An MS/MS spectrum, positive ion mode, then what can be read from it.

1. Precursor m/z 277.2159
81.0694:4[C6H9+] 93.0692:5[C7H9+] 95.0848:6[C7H11+] 107.0848:6[C8H11+] 109.1006:5[C8H13+] 119.0849:4[C9H11+] 121.1007:9[C9H13+] 133.1006:6[C10H13+] 135.1162:13[C10H15+] 137.0589:5[C8H9O2+] 147.1162:6[C11H15+] 149.1320:9[C11H17+] 157.0754:4 161.1322:4[C12H17+] 163.1472:6[C12H19+] 165.1259:4[C11H17O+] 175.1473:4[C13H19+] 189.0901:4 189.1263:4[C13H17O+] 193.0487:11 203.1062:5 207.1365:4[C13H19O2+] 217.0824:4 217.1214:8 221.1523:5[C14H21O2+] 231.1006:6 231.1372:12 231.1730:6[C16H23O+] 235.1685:5[C15H23O2+] 241.1212:5 241.1943:4[C18H25+] 245.1530:4 259.1313:13 259.1681:7 259.2044:10[C18H27O+] 277.2153:100[C18H29O2+ precursor]
Annotation: The ion is C18H29O2+. Elutes at 0.4 min.

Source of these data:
Source given for the study: environmental samples
Instrument: LTQ Orbitrap Elite
Site: Tijuana River
Extract: PPL solid-phase extraction
Method: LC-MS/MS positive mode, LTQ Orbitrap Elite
Material: seawater or river water
Latitude and longitude as deposited: 32.55 N, 117.08 W
Setting: river water (Tijuana River)
Study: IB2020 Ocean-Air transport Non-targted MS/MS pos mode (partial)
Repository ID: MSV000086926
